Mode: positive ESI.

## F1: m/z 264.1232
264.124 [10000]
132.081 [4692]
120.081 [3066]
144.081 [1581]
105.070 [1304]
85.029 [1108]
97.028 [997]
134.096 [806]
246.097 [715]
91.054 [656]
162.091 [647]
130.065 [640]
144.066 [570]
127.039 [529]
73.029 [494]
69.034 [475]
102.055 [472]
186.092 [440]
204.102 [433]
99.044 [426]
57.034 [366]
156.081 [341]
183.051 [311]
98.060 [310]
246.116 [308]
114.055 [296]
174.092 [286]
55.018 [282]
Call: Ion formula C14H18NO4+; adduct and structure open. (p = 0.99). Elutes at 0.5 min.
Annotated peaks: 264.124 C14H18NO4+ (precursor); 204.102 C12H14NO2+; 186.092 C12H12NO+; 174.092 C11H12NO+; 162.091 C10H12NO+; 156.081 C11H10N+; 144.081 C10H10N+; 144.066 C6H10NO3+; 134.096 C9H12N+; 132.081 C9H10N+; 130.065 C9H8N+; 127.039 C6H7O3+; 120.081 C8H10N+; 114.055 C5H8NO2+; 105.070 C8H9+; 102.055 C4H8NO2+; 99.044 C5H7O2+; 98.060 C5H8NO+; 97.028 C5H5O2+; 91.054 C7H7+; 85.029 C4H5O2+; 73.029 C3H5O2+; 69.034 C4H5O+; 57.034 C3H5O+; 55.018 C3H3O+

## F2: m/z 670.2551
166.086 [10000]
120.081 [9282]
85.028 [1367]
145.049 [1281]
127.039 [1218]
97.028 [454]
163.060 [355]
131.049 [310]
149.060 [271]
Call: Level 4: C27H44NO18+. Elutes at 0.5 min.
Annotated peaks: 166.086 C9H12NO2+; 145.049 C6H9O4+; 127.039 C6H7O3+; 97.028 C5H5O2+; 85.028 C4H5O2+

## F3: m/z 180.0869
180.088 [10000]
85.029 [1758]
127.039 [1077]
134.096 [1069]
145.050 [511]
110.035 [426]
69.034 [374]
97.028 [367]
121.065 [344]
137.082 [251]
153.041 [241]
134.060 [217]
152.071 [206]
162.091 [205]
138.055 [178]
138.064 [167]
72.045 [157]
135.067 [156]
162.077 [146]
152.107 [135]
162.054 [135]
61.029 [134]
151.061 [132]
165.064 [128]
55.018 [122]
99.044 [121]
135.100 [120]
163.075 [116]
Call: Ion formula C6H14NO5+; adduct and structure open. (p = 0.94). Elutes at 0.6 min.
Annotated peaks: 180.088 C6H14NO5+ (precursor); 145.050 C6H9O4+; 127.039 C6H7O3+; 99.044 C5H7O2+; 97.028 C5H5O2+; 85.029 C4H5O2+; 72.045 C3H6NO+; 69.034 C4H5O+; 61.029 C2H5O2+; 55.018 C3H3O+

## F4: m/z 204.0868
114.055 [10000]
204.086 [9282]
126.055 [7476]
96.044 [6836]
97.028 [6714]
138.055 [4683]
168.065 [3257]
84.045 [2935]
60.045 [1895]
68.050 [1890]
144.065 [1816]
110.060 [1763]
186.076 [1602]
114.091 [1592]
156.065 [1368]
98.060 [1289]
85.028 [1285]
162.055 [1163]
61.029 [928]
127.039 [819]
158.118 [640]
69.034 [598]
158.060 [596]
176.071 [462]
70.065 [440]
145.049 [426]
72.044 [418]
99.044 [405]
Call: Ion formula C8H14NO5+; adduct and structure open. (p = 1.00). Elutes at 0.6 min.
Annotated peaks: 204.086 C8H14NO5+ (precursor); 186.076 C8H12NO4+; 168.065 C8H10NO3+; 156.065 C7H10NO3+; 145.049 C6H9O4+; 144.065 C6H10NO3+; 138.055 C7H8NO2+; 127.039 C6H7O3+; 126.055 C6H8NO2+; 114.091 C6H12NO+; 114.055 C5H8NO2+; 110.060 C6H8NO+; 99.044 C5H7O2+; 98.060 C5H8NO+; 97.028 C5H5O2+; 96.044 C5H6NO+; 85.028 C4H5O2+; 84.045 C4H6NO+; 72.044 C3H6NO+; 70.065 C4H8N+; 69.034 C4H5O+; 68.050 C4H6N+; 61.029 C2H5O2+; 60.045 C2H6NO+

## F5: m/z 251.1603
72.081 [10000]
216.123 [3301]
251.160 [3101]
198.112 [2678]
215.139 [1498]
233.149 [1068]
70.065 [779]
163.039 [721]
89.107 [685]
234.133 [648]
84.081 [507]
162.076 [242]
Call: Ion C10H23N2O5+, likely [M+H]+ of C10H22N2O5; structure open. Likely class: Organooxygen compounds. (p = 1.00). Elutes at 0.6 min.
Annotated peaks: 251.160 C10H23N2O5+ (precursor); 234.133 C10H20NO5+; 233.149 C10H21N2O4+; 216.123 C10H18NO4+; 215.139 C10H19N2O3+; 198.112 C10H16NO3+; 89.107 C4H13N2+; 84.081 C5H10N+; 72.081 C4H10N+; 70.065 C4H8N+
Ranked candidates for C10H22N2O5 [M+H]+: 5% NCCCCNCC(=O)C(O)C(O)C(O)CO (in silico); 4% NCCCCNC1C(O)OC(CO)C(O)C1O (in silico); 4% NCCCCNCC1(O)OC(CO)C(O)C1O (in silico); 3% NCCCCNC(C=O)C(O)C(O)C(O)CO (in silico); 84% other

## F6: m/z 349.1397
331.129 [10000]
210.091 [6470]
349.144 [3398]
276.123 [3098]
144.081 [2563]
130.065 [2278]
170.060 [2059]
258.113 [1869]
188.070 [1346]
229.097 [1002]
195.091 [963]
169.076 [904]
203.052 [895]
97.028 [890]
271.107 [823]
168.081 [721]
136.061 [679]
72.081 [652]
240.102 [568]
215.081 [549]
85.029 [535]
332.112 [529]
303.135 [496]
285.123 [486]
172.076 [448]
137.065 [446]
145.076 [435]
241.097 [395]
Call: Ion formula C17H21N2O6+; adduct and structure open. (p = 0.98). Elutes at 0.6 min.
Annotated peaks: 331.129 C17H19N2O5+; 303.135 C16H19N2O4+; 285.123 C16H17N2O3+; 276.123 C15H18NO4+; 271.107 C15H15N2O3+; 258.113 C15H16NO3+; 240.102 C15H14NO2+; 229.097 C13H13N2O2+; 215.081 C12H11N2O2+; 210.091 C14H12NO+; 195.091 C13H11N2+; 188.070 C11H10NO2+; 172.076 C11H10NO+; 170.060 C11H8NO+; 169.076 C11H9N2+; 168.081 C12H10N+; 145.076 C9H9N2+; 144.081 C10H10N+; 136.061 C4H10NO4+; 130.065 C9H8N+; 97.028 C5H5O2+; 85.029 C4H5O2+; 72.081 C4H10N+

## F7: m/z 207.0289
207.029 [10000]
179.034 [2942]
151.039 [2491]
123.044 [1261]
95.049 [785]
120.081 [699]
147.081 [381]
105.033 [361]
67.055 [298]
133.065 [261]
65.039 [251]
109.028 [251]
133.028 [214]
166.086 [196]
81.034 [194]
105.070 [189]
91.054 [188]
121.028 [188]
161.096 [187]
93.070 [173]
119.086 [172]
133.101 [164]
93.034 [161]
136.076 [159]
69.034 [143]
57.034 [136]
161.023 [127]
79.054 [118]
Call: The ion is best explained as C10H7O5+. Elutes at 0.7 min.
Annotated peaks: 207.029 C10H7O5+ (precursor); 179.034 C9H7O4+; 161.023 C9H5O3+; 151.039 C8H7O3+; 133.028 C8H5O2+; 123.044 C7H7O2+; 121.028 C7H5O2+; 109.028 C6H5O2+; 105.033 C7H5O+; 93.034 C6H5O+; 91.054 C7H7+

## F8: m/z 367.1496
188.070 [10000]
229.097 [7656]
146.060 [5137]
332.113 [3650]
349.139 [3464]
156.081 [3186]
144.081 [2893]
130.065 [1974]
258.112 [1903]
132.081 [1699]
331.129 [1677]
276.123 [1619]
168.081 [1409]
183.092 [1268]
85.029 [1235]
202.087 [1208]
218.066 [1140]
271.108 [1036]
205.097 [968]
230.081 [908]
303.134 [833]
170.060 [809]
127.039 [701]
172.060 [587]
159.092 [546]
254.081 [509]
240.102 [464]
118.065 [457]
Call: Level 3: C17H22N2O7 | [M+H]+ | 1-beta-D-Glucopyranosyl-L-tryptophan or isomer | OC1C(CO)OC(n2cc(CC(N)C(=O)O)c3ccccc32)C(O)C1O. Elutes at 0.7 min.
Annotated peaks: 332.113 C17H18NO6+; 303.134 C16H19N2O4+; 276.123 C15H18NO4+; 258.112 C15H16NO3+; 240.102 C15H14NO2+; 230.081 C13H12NO3+; 229.097 C13H13N2O2+; 218.066 C8H12NO6+; 202.087 C12H12NO2+; 188.070 C11H10NO2+; 183.092 C12H11N2+; 172.060 C7H10NO4+; 170.060 C11H8NO+; 168.081 C12H10N+; 159.092 C10H11N2+; 156.081 C11H10N+; 146.060 C9H8NO+; 144.081 C10H10N+; 132.081 C9H10N+; 130.065 C9H8N+; 118.065 C8H8N+; 85.029 C4H5O2+

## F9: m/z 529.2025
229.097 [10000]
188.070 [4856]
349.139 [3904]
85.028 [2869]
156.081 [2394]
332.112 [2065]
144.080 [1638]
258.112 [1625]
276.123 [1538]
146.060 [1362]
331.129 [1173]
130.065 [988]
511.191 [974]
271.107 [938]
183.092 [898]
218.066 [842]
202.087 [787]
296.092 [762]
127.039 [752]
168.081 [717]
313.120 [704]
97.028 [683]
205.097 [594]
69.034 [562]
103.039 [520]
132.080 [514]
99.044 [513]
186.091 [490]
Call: Ion C23H33N2O12+, likely [M+H]+ of C23H32N2O12; structure open. (p = 0.96). Elutes at 0.7 min.
Annotated peaks: 511.191 C23H31N2O11+; 349.139 C17H21N2O6+; 331.129 C17H19N2O5+; 276.123 C15H18NO4+; 271.107 C15H15N2O3+; 258.112 C15H16NO3+; 229.097 C13H13N2O2+; 218.066 C8H12NO6+; 205.097 C11H13N2O2+; 202.087 C12H12NO2+; 188.070 C11H10NO2+; 186.091 C12H12NO+; 183.092 C12H11N2+; 168.081 C12H10N+; 156.081 C11H10N+; 146.060 C9H8NO+; 144.080 C10H10N+; 132.080 C9H10N+; 130.065 C9H8N+; 127.039 C6H7O3+; 103.039 C4H7O3+; 99.044 C5H7O2+; 97.028 C5H5O2+; 85.028 C4H5O2+; 69.034 C4H5O+

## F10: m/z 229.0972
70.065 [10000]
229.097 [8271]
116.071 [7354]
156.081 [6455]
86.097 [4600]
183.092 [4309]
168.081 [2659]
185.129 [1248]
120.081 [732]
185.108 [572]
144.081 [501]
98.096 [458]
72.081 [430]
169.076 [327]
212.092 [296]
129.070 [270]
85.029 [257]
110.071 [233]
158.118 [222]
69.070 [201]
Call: Ion formula C13H13N2O2+; adduct and structure open. (p = 0.99). Elutes at 0.8 min.
Annotated peaks: 229.097 C13H13N2O2+ (precursor); 185.108 C12H13N2+; 183.092 C12H11N2+; 168.081 C12H10N+; 156.081 C11H10N+; 144.081 C10H10N+; 120.081 C8H10N+; 70.065 C4H8N+

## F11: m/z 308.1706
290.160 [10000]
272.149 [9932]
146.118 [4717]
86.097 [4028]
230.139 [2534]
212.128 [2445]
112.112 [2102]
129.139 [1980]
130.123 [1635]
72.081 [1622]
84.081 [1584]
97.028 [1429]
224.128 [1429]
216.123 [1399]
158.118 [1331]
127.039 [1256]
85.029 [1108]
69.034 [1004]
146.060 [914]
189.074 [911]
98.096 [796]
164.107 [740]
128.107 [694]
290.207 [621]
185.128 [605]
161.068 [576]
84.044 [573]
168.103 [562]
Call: Ion C13H26NO7+, likely [M+H]+ of C13H25NO7; structure open. (p = 0.89). Elutes at 0.8 min.
Annotated peaks: 290.160 C13H24NO6+; 272.149 C13H22NO5+; 230.139 C11H20NO4+; 224.128 C12H18NO3+; 216.123 C10H18NO4+; 212.128 C11H18NO3+; 168.103 C9H14NO2+; 164.107 C10H14NO+; 158.118 C8H16NO2+; 146.118 C7H16NO2+; 146.060 C9H8NO+; 130.123 C7H16NO+; 128.107 C7H14NO+; 127.039 C6H7O3+; 112.112 C7H14N+; 98.096 C6H12N+; 97.028 C5H5O2+; 86.097 C5H12N+; 85.029 C4H5O2+; 84.081 C5H10N+; 84.044 C4H6NO+; 72.081 C4H10N+; 69.034 C4H5O+

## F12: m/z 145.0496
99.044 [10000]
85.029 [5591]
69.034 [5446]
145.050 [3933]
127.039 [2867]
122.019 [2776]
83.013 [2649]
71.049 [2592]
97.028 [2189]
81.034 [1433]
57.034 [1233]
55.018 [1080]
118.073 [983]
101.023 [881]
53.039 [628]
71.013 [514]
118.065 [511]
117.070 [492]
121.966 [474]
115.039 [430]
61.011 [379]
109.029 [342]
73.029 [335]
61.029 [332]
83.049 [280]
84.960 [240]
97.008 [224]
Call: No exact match. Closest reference: Monomethyl glutaric acid, COC(=O)CCCC(=O)O ([M+H-H2O]+ 129.0546), shifted by +15.9949 (+O). That gives C6H9O4+. Reads as an extra oxygen (hydroxylated or oxidized form). The formula is firmer than the structure. Elutes at 0.9 min.
Annotated peaks: 145.050 C6H9O4+ (precursor); 127.039 C6H7O3+; 115.039 C5H7O3+; 101.023 C4H5O3+; 99.044 C5H7O2+; 97.028 C5H5O2+; 85.029 C4H5O2+; 83.049 C5H7O+; 81.034 C5H5O+; 73.029 C3H5O2+; 71.049 C4H7O+; 71.013 C3H3O2+; 69.034 C4H5O+; 61.029 C2H5O2+; 57.034 C3H5O+; 55.018 C3H3O+; 53.039 C4H5+

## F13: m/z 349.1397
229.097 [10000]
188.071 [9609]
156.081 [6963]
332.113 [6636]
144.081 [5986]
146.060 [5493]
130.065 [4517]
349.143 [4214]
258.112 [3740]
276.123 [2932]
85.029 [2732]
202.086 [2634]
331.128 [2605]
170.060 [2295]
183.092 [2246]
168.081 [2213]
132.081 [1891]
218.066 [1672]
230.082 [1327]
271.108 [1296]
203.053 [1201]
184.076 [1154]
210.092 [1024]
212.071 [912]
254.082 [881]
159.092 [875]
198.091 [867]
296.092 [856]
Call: Ion formula C17H21N2O6+; adduct and structure open. (p = 1.00). Elutes at 1.0 min.
Annotated peaks: 349.143 C17H21N2O6+ (precursor); 332.113 C17H18NO6+; 331.128 C17H19N2O5+; 296.092 C17H14NO4+; 276.123 C15H18NO4+; 271.108 C15H15N2O3+; 258.112 C15H16NO3+; 230.082 C13H12NO3+; 229.097 C13H13N2O2+; 218.066 C8H12NO6+; 212.071 C13H10NO2+; 210.092 C14H12NO+; 202.086 C12H12NO2+; 198.091 C13H12NO+; 188.071 C11H10NO2+; 184.076 C12H10NO+; 183.092 C12H11N2+; 170.060 C11H8NO+; 168.081 C12H10N+; 159.092 C10H11N2+; 156.081 C11H10N+; 146.060 C9H8NO+; 144.081 C10H10N+; 132.081 C9H10N+; 130.065 C9H8N+; 85.029 C4H5O2+

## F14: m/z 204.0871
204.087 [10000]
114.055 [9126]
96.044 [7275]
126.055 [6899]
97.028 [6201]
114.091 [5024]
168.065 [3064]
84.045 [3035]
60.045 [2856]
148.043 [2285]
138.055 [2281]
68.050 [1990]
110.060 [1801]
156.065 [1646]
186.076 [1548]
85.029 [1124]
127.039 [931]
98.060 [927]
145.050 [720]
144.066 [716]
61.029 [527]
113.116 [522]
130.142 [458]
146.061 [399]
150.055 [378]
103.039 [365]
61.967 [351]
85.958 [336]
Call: Ion formula C8H14NO5+; adduct and structure open. (p = 1.00). Elutes at 1.0 min.
Annotated peaks: 204.087 C8H14NO5+ (precursor); 186.076 C8H12NO4+; 168.065 C8H10NO3+; 156.065 C7H10NO3+; 150.055 C8H8NO2+; 145.050 C6H9O4+; 144.066 C6H10NO3+; 138.055 C7H8NO2+; 127.039 C6H7O3+; 126.055 C6H8NO2+; 114.091 C6H12NO+; 114.055 C5H8NO2+; 110.060 C6H8NO+; 103.039 C4H7O3+; 98.060 C5H8NO+; 97.028 C5H5O2+; 96.044 C5H6NO+; 85.029 C4H5O2+; 84.045 C4H6NO+; 68.050 C4H6N+; 61.029 C2H5O2+; 60.045 C2H6NO+

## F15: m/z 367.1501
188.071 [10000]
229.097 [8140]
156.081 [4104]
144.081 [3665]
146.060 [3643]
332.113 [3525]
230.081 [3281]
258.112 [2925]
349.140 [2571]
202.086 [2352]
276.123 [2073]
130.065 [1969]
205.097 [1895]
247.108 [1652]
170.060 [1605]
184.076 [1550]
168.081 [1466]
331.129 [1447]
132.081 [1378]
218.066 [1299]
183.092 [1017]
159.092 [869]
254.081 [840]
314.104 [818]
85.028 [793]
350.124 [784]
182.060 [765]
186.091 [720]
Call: Level 3: C17H22N2O7 | [M+H]+ | 1-beta-D-Glucopyranosyl-L-tryptophan or isomer | NC(Cc1cn(C2OC(CO)C(O)C(O)C2O)c2ccccc12)C(=O)O. Elutes at 1.1 min.
Annotated peaks: 332.113 C17H18NO6+; 276.123 C15H18NO4+; 258.112 C15H16NO3+; 230.081 C13H12NO3+; 229.097 C13H13N2O2+; 218.066 C8H12NO6+; 202.086 C12H12NO2+; 188.071 C11H10NO2+; 186.091 C12H12NO+; 184.076 C12H10NO+; 183.092 C12H11N2+; 182.060 C12H8NO+; 170.060 C11H8NO+; 168.081 C12H10N+; 159.092 C10H11N2+; 156.081 C11H10N+; 146.060 C9H8NO+; 144.081 C10H10N+; 132.081 C9H10N+; 130.065 C9H8N+; 85.028 C4H5O2+

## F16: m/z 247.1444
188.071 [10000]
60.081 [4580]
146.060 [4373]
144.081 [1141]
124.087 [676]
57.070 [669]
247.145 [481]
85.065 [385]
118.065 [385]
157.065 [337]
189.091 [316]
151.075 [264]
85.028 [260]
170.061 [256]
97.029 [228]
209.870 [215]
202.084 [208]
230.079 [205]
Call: Putatively Hypaphorine (C14H18N2O2, [M+H]+): C[N+](C)(C)C(Cc1c[nH]c2ccccc12)C(=O)[O-]. Elutes at 1.3 min.
Annotated peaks: 247.145 C14H19N2O2+ (precursor); 188.071 C11H10NO2+; 170.061 C11H8NO+; 146.060 C9H8NO+; 144.081 C10H10N+; 118.065 C8H8N+ from *c1c[nH]c2ccccc12; 60.081 C3H10N+ protonated trimethylamine

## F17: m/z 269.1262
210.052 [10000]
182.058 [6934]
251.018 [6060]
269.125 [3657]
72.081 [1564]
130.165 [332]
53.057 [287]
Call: Ion formula C14H18N2NaO2+; adduct and structure open. Another ion of the same compound would help confirm this. (p = 0.94). Elutes at 1.3 min.
Annotated peaks: 269.125 C14H18N2NaO2+ (precursor); 210.052 C11H9NNaO2+; 182.058 C10H9NNaO+; 72.081 C4H10N+

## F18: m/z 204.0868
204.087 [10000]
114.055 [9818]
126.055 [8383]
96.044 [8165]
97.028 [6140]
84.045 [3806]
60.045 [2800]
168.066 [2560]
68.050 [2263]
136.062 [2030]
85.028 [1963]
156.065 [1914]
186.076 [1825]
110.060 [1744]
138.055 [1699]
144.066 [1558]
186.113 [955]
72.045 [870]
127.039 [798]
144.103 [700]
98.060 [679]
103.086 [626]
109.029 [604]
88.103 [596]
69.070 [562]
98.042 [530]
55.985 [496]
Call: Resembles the [M+H-H2O]+ spectrum of Glucosamine (NC1C(O)OC(CO)C(O)C1O, m/z 162.0761); the precursor differs by +C2H2O. That gives C8H14NO5+. The scaffold is a hypothesis. Elutes at 1.8 min.
Annotated peaks: 204.087 C8H14NO5+ (precursor); 186.076 C8H12NO4+; 168.066 C8H10NO3+; 156.065 C7H10NO3+; 144.066 C6H10NO3+; 138.055 C7H8NO2+; 127.039 C6H7O3+; 126.055 C6H8NO2+; 114.055 C5H8NO2+; 110.060 C6H8NO+; 109.029 C6H5O2+; 98.060 C5H8NO+; 97.028 C5H5O2+; 96.044 C5H6NO+; 85.028 C4H5O2+; 84.045 C4H6NO+; 72.045 C3H6NO+; 68.050 C4H6N+; 60.045 C2H6NO+

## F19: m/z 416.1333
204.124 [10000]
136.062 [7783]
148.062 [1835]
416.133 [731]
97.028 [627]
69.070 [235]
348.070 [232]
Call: Ion C15H23N5O7P+, likely [M+H]+ of C15H22N5O7P; structure open. (p = 0.98). Elutes at 1.8 min.
Annotated peaks: 416.133 C15H23N5O7P+ (precursor); 204.124 C10H14N5+; 148.062 C6H6N5+; 136.062 C5H6N5+; 97.028 C5H5O2+
Ranked candidates for C15H22N5O7P [M+H]+: 13% CC(C)=CCNc1ncnc2c1ncn2C1OC(CO)C(OP(=O)(O)O)C1O (in silico); 3% CC(C)=CCNc1ncnc2c1ncn2C1OC(CO)C(O)C1OP(=O)(O)O (in silico); 84% other

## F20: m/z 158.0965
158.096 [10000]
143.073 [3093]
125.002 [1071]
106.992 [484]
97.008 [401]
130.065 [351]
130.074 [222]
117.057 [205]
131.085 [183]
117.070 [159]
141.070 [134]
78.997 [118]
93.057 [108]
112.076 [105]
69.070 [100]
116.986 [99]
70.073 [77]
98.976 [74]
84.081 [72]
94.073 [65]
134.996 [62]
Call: Ion formula C11H12N+; adduct and structure open. May be an in-source fragment. (p = 0.95). Elutes at 1.9 min.
Annotated peaks: 158.096 C11H12N+ (precursor); 143.073 C10H9N+•; 141.070 C11H9+; 131.085 C10H11+; 130.065 C9H8N+; 117.070 C9H9+

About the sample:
Source given for the study: environmental samples
Instrument: Q Exactive
Preparation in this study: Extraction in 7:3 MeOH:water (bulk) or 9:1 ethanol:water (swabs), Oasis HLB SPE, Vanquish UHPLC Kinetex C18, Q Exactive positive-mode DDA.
Method: C18 reversed-phase, positive mode, Q Exactive DDA
Title: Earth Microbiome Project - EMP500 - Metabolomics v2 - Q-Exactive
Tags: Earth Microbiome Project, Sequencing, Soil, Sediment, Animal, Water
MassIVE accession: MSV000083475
